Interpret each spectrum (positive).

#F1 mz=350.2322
data = {297.185: (100, "C20H25O2+ loss of 2 H2O + NH3"), 315.195: (54, "C20H27O3+ loss of H2O + NH3"), 298.187: 16, 333.205: (13, "C20H29O4+ loss of NH3"), 316.198: 8, 269.188: (8, "C19H25O+ loss of CH7NO3"), 241.193: (7, "C18H25+"), 185.131: (5, "C14H17+"), 241.157: 4}
Result: Ion C20H32NO4+, likely [M+NH4]+ of C20H28O4; structure open. Estimated probability 0.99. RT 254 s.

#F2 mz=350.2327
data = {297.184: (100, "C20H25O2+ loss of 2 H2O + NH3"), 315.194: (53, "C20H27O3+ loss of H2O + NH3"), 298.186: 17, 333.204: (13, "C20H29O4+ loss of NH3"), 269.189: (8, "C19H25O+ loss of CH7NO3"), 316.197: 7, 241.192: (6, "C18H25+"), 185.131: 4}
Result: Ion C20H32NO4+, likely [M+NH4]+ of C20H28O4; structure open. Estimated probability 0.99. RT 255 s.

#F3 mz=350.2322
data = {297.184: (100, "C20H25O2+ loss of 2 H2O + NH3"), 315.194: (54, "C20H27O3+ loss of H2O + NH3"), 298.187: 17, 333.205: (16, "C20H29O4+ loss of NH3"), 316.198: 9, 269.188: (8, "C19H25O+ loss of CH7NO3"), 241.193: (7, "C18H25+"), 241.157: (4, "C17H21O+"), 185.132: 3}
Result: Ion C20H32NO4+, likely [M+NH4]+ of C20H28O4; structure open. Estimated probability 0.99. RT 256 s.

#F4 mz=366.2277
data = {171.066: (100, "C8H11O4+"), 331.191: (93, "C20H27O4+ loss of H2O + NH3"), 349.204: (72, "C20H29O5+ loss of NH3"), 161.133: 68, 125.059: (50, "C7H9O2+"), 135.114: 50, 179.143: (47, "C12H19O+"), 201.128: (41, "C14H17O+"), 313.185: 32, 366.226: (32, "C20H32NO5+ (precursor)"), 175.148: (31, "C13H19+"), 301.179: (31, "C19H25O3+ loss of CH7NO2"), 119.085: (24, "C9H11+"), 107.086: (22, "C8H11+"), 207.139: (20, "C13H19O2+"), 245.154: (20, "C16H21O2+"), 349.259: 20, 249.188: 19, 159.116: (19, "C12H15+"), 95.084: (18, "C7H11+"), 173.131: (18, "C13H17+"), 153.055: (17, "C8H9O3+"), 189.130: 17, 133.100: 17, 147.117: (17, "C11H15+"), 303.192: (16, "C19H27O3+ loss of CH5NO2"), 151.074: (15, "C9H11O2+"), 109.062: 14}
Result: Ion formula C20H32NO5+; adduct and structure open. Estimated probability 0.96. RT 258 s.

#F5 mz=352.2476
data = {317.209: (100, "C20H29O3+ loss of H2O + NH3"), 335.220: (51, "C20H31O4+ loss of NH3"), 235.206: (50, "C16H27O+"), 149.132: 46, 217.194: (42, "C16H25+"), 299.199: (26, "C20H27O2+ loss of 2 H2O + NH3"), 191.141: (18, "C13H19O+"), 301.215: 17, 147.116: (17, "C11H15+"), 298.189: 16, 318.212: 16, 109.064: (16, "C7H9O+"), 161.133: 15, 283.204: 14, 133.101: 13, 173.130: (13, "C13H17+"), 261.149: 11, 163.147: (11, "C12H19+"), 145.100: (9, "C11H13+"), 107.085: (9, "C8H11+"), 121.099: 9, 316.199: 9, 289.213: (9, "C19H29O2+ loss of CH5NO2"), 175.147: (8, "C13H19+"), 101.024: (7, "C4H5O3+"), 336.225: 7, 95.085: (7, "C7H11+"), 199.148: 7}
Result: Ion C20H34NO4+, likely [M+NH4]+ of C20H30O4; structure open. Estimated probability 0.98. RT 259 s.

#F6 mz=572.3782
data = {133.100: 100, 135.117: (78, "C10H15+"), 119.085: (76, "C9H11+"), 131.085: (61, "C10H11+"), 95.048: (58, "C6H7O+"), 125.094: (56, "C8H13O+"), 95.086: (54, "C7H11+"), 107.083: 50, 159.116: (47, "C12H15+"), 341.139: 47, 121.099: 44, 145.100: (44, "C11H13+"), 109.102: (41, "C8H13+"), 81.069: (38, "C6H9+"), 175.147: (38, "C13H19+"), 93.069: (37, "C7H9+"), 97.063: 33, 105.070: (32, "C8H9+"), 147.082: (32, "C10H11O+"), 123.117: (32, "C9H15+"), 175.116: 30, 173.128: 29, 135.081: (29, "C9H11O+"), 83.049: (28, "C5H7O+"), 149.093: 28, 147.116: (28, "C11H15+"), 91.053: (27, "C7H7+"), 143.092: 25}
Result: Best ion formula, uncertain: C30H54NO9+. Estimated probability 0.56. RT 259 s.

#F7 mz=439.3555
data = {439.357: (100, "C30H47O2+ (precursor)"), 207.173: (60, "C14H23O+"), 421.346: (56, "C30H45O+ loss of H2O"), 217.157: (30, "C15H21O+"), 189.163: (21, "C14H21+"), 109.100: (14, "C8H13+"), 403.340: (13, "C30H43+ loss of 2 H2O"), 422.348: 11, 285.213: 9, 121.098: 9, 147.118: (7, "C11H15+"), 227.178: (6, "C17H23+"), 269.187: (6, "C19H25O+"), 133.099: 6, 149.130: 6, 201.160: 6, 241.199: 5, 161.133: 5, 235.168: (5, "C15H23O2+"), 215.181: (5, "C16H23+"), 119.086: (5, "C9H11+"), 301.209: 5, 199.145: 4, 302.221: 4, 107.084: (4, "C8H11+"), 267.204: 4, 287.204: 4, 173.098: 4}
Result: Ion formula C30H47O2+; adduct and structure open. Estimated probability 1.00. RT 260 s.

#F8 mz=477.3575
data = {477.357: (100, "C29H49O5+ (precursor)"), 459.346: (69, "C29H47O4+ loss of H2O"), 425.340: 28, 460.350: 23, 123.115: (16, "C9H15+"), 443.353: 14, 151.110: (12, "C10H15O+"), 407.327: 11, 133.101: 11, 426.341: 9, 95.085: (9, "C7H11+"), 441.333: (9, "C29H45O3+ loss of 2 H2O"), 161.131: 9, 135.117: (7, "C10H15+"), 149.134: 6, 107.087: (6, "C8H11+"), 193.124: (5, "C12H17O2+"), 109.099: 5, 443.312: (5, "C28H43O4+ loss of CH6O"), 165.128: (5, "C11H17O+"), 175.146: (5, "C13H19+"), 329.242: 5, 187.146: (5, "C14H19+"), 427.318: (4, "C28H43O3+ loss of CH6O2"), 147.117: (4, "C11H15+"), 121.098: 4, 215.177: (4, "C16H23+"), 175.111: (4, "C12H15O+")}
Result: Best ion formula, uncertain: C29H49O5+. Estimated probability 0.75. RT 265 s.

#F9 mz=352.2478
data = {317.210: (100, "C20H29O3+ loss of H2O + NH3"), 149.132: 75, 235.204: (69, "C16H27O+"), 217.194: (53, "C16H25+"), 335.220: (48, "C20H31O4+ loss of NH3"), 109.063: (22, "C7H9O+"), 191.141: (17, "C13H19O+"), 147.116: (17, "C11H15+"), 133.100: 14, 173.133: (13, "C13H17+"), 181.085: (13, "C10H13O3+"), 261.146: 13, 318.214: 12, 161.131: 12, 107.084: (11, "C8H11+"), 163.147: (10, "C12H19+"), 109.099: (10, "C8H13+"), 175.147: (10, "C13H19+"), 95.085: (9, "C7H11+"), 299.198: (9, "C20H27O2+ loss of 2 H2O + NH3"), 145.100: (9, "C11H13+"), 121.100: 8, 101.023: (8, "C4H5O3+"), 93.069: (8, "C7H9+"), 234.197: 8, 105.069: (8, "C8H9+"), 150.135: 8, 81.070: (7, "C6H9+")}
Result: Ion C20H34NO4+, likely [M+NH4]+ of C20H30O4; structure open. Estimated probability 0.99. RT 266 s.

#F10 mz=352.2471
data = {317.210: (100, "C20H29O3+ loss of H2O + NH3"), 235.205: (81, "C16H27O+"), 149.131: 73, 335.220: (59, "C20H31O4+ loss of NH3"), 217.193: (55, "C16H25+"), 109.064: (24, "C7H9O+"), 147.116: (23, "C11H15+"), 173.131: (18, "C13H17+"), 161.132: 17, 191.141: (16, "C13H19O+"), 107.085: (16, "C8H11+"), 261.147: 16, 318.212: 13, 95.085: (13, "C7H11+"), 181.084: (12, "C10H13O3+"), 81.070: (12, "C6H9+"), 163.146: (11, "C12H19+"), 121.101: 11, 299.199: (11, "C20H27O2+ loss of 2 H2O + NH3"), 133.100: 11, 109.099: (10, "C8H13+"), 175.148: (10, "C13H19+"), 336.223: 9, 119.084: (9, "C9H11+"), 316.196: 9, 236.209: 8, 159.116: (8, "C12H15+"), 145.101: (8, "C11H13+")}
Result: Ion C20H34NO4+, likely [M+NH4]+ of C20H30O4; structure open. Estimated probability 0.99. RT 267 s.

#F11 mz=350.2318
data = {189.127: (100, "C13H17O+"), 315.195: (96, "C20H27O3+ loss of H2O + NH3"), 231.174: (63, "C16H23O+"), 243.210: (30, "C18H27+"), 333.205: (29, "C20H29O4+ loss of NH3"), 233.188: (28, "C16H25O+"), 232.180: 22, 161.132: 20, 305.211: (17, "C19H29O3+ loss of CH3NO"), 316.198: 15, 147.117: (14, "C11H15+"), 287.200: (13, "C19H27O2+ loss of CH5NO2"), 121.064: (12, "C8H9O+"), 297.184: (10, "C20H25O2+ loss of 2 H2O + NH3"), 107.085: (10, "C8H11+"), 149.132: 10, 125.060: (9, "C7H9O2+"), 215.178: (9, "C16H23+"), 241.196: (9, "C18H25+"), 123.117: (9, "C9H15+"), 273.184: (8, "C18H25O2+ loss of C2H7NO2"), 81.071: (8, "C6H9+"), 190.130: 7, 119.083: (7, "C9H11+"), 109.063: (7, "C7H9O+"), 159.115: (7, "C12H15+"), 171.117: (6, "C13H15+"), 149.095: (6, "C10H13O+")}
Result: Ion C20H32NO4+, likely [M+NH4]+ of C20H28O4; structure open. Estimated probability 0.94. RT 270 s.

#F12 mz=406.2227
data = {329.175: (100, "C20H25O4+ loss of C2H7NO2"), 311.164: (39, "C20H23O3+ loss of C2H9NO3"), 328.191: (20, "C20H26NO3+ loss of C2H6O3"), 406.221: (16, "C22H32NO6+ (precursor)"), 330.177: 15, 283.169: (15, "C19H23O2+"), 301.180: (15, "C19H25O3+"), 293.153: (12, "C20H21O2+"), 135.116: (9, "C10H15+"), 346.200: (8, "C20H28NO4+ loss of C2H4O2"), 203.142: (7, "C14H19O+"), 312.167: 6, 149.132: 5, 285.183: (5, "C19H25O2+"), 329.231: 4, 233.079: 4, 133.100: 4, 273.183: 3, 300.196: 3, 255.172: 3, 265.157: 3, 347.192: 3, 388.210: 3, 255.102: 3}
Result: Ion formula C22H32NO6+; adduct and structure open. Estimated probability 0.99. RT 281 s.

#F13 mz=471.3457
data = {471.347: (100, "C30H47O4+ (precursor)"), 453.337: (42, "C30H45O3+ loss of H2O"), 399.290: (27, "C26H39O3+ loss of C4H8O"), 181.120: (21, "C11H17O2+"), 109.100: (12, "C8H13+"), 454.344: 11, 303.232: (11, "C20H31O2+"), 437.342: 10, 381.277: (8, "C26H37O2+ loss of C4H10O2"), 435.324: (8, "C30H43O2+ loss of 2 H2O"), 109.064: (8, "C7H9O+"), 107.085: (6, "C8H11+"), 231.173: (5, "C16H23O+"), 205.159: (5, "C14H21O+"), 187.150: 5, 436.342: 5, 147.115: (5, "C11H15+"), 163.107: 5, 123.115: (5, "C9H15+"), 161.133: 4, 121.103: 4, 417.305: 4, 119.084: (4, "C9H11+"), 123.078: 4, 189.164: (4, "C14H21+"), 145.098: 4, 233.191: (3, "C16H25O+"), 455.309: 3}
Result: Ion formula C30H47O4+; adduct and structure open. Estimated probability 0.96. RT 288 s.

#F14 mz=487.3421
data = {487.338: (100, "C30H47O5+ (precursor)"), 469.330: (54, "C30H45O4+ loss of H2O"), 453.331: 36, 451.322: (17, "C30H43O3+ loss of 2 H2O"), 470.339: 11, 107.087: (9, "C8H11+"), 453.282: 9, 470.301: 8, 435.288: (8, "C29H39O3+ loss of CH8O2"), 147.117: (7, "C11H15+"), 151.108: 7, 205.155: 7, 471.311: (7, "C29H43O5+ loss of CH4"), 435.324: 7, 165.090: (7, "C10H13O2+"), 207.175: (6, "C14H23O+"), 119.084: (6, "C9H11+"), 397.269: (6, "C26H37O3+ loss of C4H10O2"), 161.132: 6, 159.109: 6, 109.097: 6, 452.324: 6, 411.275: 6, 189.161: 6, 123.080: (6, "C8H11O+"), 111.080: (6, "C7H11O+"), 165.123: 6, 149.132: 5}
Result: Ion formula C30H47O5+; adduct and structure open. Estimated probability 0.95. RT 292 s.

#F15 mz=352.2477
data = {133.100: 100, 317.211: (58, "C20H29O3+ loss of H2O + NH3"), 173.132: (44, "C13H17+"), 289.216: (37, "C19H29O2+ loss of CH5NO2"), 261.218: (31, "C18H29O+ loss of C2H5NO3"), 149.132: 30, 147.115: 28, 161.132: 28, 159.117: (28, "C12H15+"), 299.202: (23, "C20H27O2+ loss of 2 H2O + NH3"), 157.099: (22, "C12H13+"), 335.221: (21, "C20H31O4+ loss of NH3"), 145.100: (20, "C11H13+"), 163.146: (20, "C12H19+"), 149.095: (20, "C10H13O+"), 121.101: 19, 191.142: (19, "C13H19O+"), 175.147: (18, "C13H19+"), 335.290: 18, 334.213: 17, 131.086: (17, "C10H11+"), 135.115: (17, "C10H15+"), 301.217: 17, 95.085: (15, "C7H11+"), 83.049: (15, "C5H7O+"), 285.221: 14, 109.103: (13, "C8H13+"), 119.086: (13, "C9H11+")}
Result: Ion C20H34NO4+, likely [M+NH4]+ of C20H30O4; structure open. Estimated probability 0.92. RT 297 s.

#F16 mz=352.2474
data = {133.101: 100, 317.209: (47, "C20H29O3+ loss of H2O + NH3"), 173.132: (41, "C13H17+"), 261.219: (31, "C18H29O+ loss of C2H5NO3"), 335.221: (29, "C20H31O4+ loss of NH3"), 147.118: (28, "C11H15+"), 289.216: (28, "C19H29O2+ loss of CH5NO2"), 191.142: (26, "C13H19O+"), 145.102: (25, "C11H13+"), 159.117: (23, "C12H15+"), 149.131: 22, 107.084: (17, "C8H11+"), 299.201: (16, "C20H27O2+ loss of 2 H2O + NH3"), 93.070: (16, "C7H9+"), 109.101: (16, "C8H13+"), 119.084: (16, "C9H11+"), 334.211: 16, 121.100: 15, 131.084: (15, "C10H11+"), 187.147: (15, "C14H19+"), 105.070: (14, "C8H9+"), 161.134: 14, 301.213: 14, 95.085: (13, "C7H11+"), 143.085: (13, "C11H11+"), 163.148: (11, "C12H19+"), 175.147: (11, "C13H19+"), 285.220: 11}
Result: Ion C20H34NO4+, likely [M+NH4]+ of C20H30O4; structure open. Estimated probability 0.92. RT 298 s.

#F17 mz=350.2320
data = {333.207: (100, "C20H29O4+ loss of NH3"), 273.185: (46, "C18H25O2+ loss of C2H7NO2"), 287.200: (26, "C19H27O2+ loss of CH5NO2"), 271.203: (22, "C19H27O+ loss of CH5NO3"), 315.195: (21, "C20H27O3+ loss of H2O + NH3"), 334.208: 19, 245.152: (14, "C16H21O2+"), 217.121: (12, "C14H17O2+"), 350.229: (11, "C20H32NO4+ (precursor)"), 227.180: (11, "C17H23+"), 149.131: 11, 274.188: 7, 297.187: (7, "C20H25O2+ loss of 2 H2O + NH3"), 187.147: (7, "C14H19+"), 269.191: (6, "C19H25O+ loss of CH7NO3"), 131.086: (5, "C10H11+"), 183.065: (5, "C9H11O4+"), 107.084: (4, "C8H11+"), 135.118: (4, "C10H15+"), 163.147: 4, 261.183: 4, 189.089: 4, 231.135: 4, 288.204: 4, 191.144: 4, 133.101: 3, 316.202: 3, 243.212: 3}
Result: Ion C20H32NO4+, likely [M+NH4]+ of C20H28O4; structure open. Estimated probability 0.97. RT 300 s.

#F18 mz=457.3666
data = {457.368: (100, "C30H49O3+ (precursor)"), 439.359: (78, "C30H47O2+ loss of H2O"), 421.348: (32, "C30H45O+ loss of 2 H2O"), 440.363: 18, 165.128: (12, "C11H17O+"), 249.188: 9, 109.100: (9, "C8H13+"), 273.223: (7, "C19H29O+"), 403.332: (7, "C30H43+ loss of 3 H2O"), 121.102: 7, 422.352: 7, 135.117: (6, "C10H15+"), 201.163: (5, "C15H21+"), 147.116: (5, "C11H15+"), 149.131: 5, 123.118: (4, "C9H15+"), 159.115: (4, "C12H15+"), 439.296: 4, 305.248: (4, "C20H33O2+"), 331.225: (4, "C21H31O3+"), 398.313: 4, 107.085: (3, "C8H11+"), 255.210: (3, "C19H27+"), 187.146: (3, "C14H19+"), 203.178: (3, "C15H23+"), 193.120: (3, "C12H17O2+"), 173.134: 3, 439.283: 3}
Result: Ion formula C30H49O3+; adduct and structure open. Estimated probability 1.00. RT 302 s.

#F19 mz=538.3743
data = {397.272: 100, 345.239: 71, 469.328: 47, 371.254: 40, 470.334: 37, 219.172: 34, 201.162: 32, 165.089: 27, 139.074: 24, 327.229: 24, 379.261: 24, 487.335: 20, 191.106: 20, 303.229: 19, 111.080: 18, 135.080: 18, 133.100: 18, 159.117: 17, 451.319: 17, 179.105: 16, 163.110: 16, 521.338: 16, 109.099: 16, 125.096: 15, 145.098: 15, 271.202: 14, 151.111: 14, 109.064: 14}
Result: No annotation. RT 307 s.

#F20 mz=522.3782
data = {165.127: (100, "C11H17O+"), 453.335: 72, 471.341: 64, 167.105: (63, "C10H15O2+"), 193.158: (61, "C13H21O+"), 505.351: (47, "C30H49O6+ loss of NH3"), 207.174: (38, "C14H23O+"), 487.336: (37, "C30H47O5+ loss of H2O + NH3"), 149.095: (37, "C10H13O+"), 175.147: (29, "C13H19+"), 121.100: 24, 135.116: (21, "C10H15+"), 109.100: (21, "C8H13+"), 139.073: 21, 522.371: 21, 151.111: (20, "C10H15O+"), 263.165: (20, "C16H23O3+"), 469.329: (20, "C30H45O4+ loss of 2 H2O + NH3"), 119.084: (19, "C9H11+"), 409.267: 18, 95.084: (18, "C7H11+"), 133.100: 18, 435.317: 17, 522.383: (17, "C30H52NO6+ (precursor)"), 107.083: 17, 243.175: (16, "C17H23O+"), 329.245: (16, "C22H33O2+"), 147.115: (16, "C11H15+")}
Result: Ion C30H52NO6+, likely [M+NH4]+ of C30H48O6; structure open. Estimated probability 0.90. RT 308 s.

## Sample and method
Organism or sample type: Euphorbia milii
Instrument: Maxis II q-TOF
Preparation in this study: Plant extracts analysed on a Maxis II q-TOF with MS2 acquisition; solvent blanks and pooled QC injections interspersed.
Study: Various plant parts
Repository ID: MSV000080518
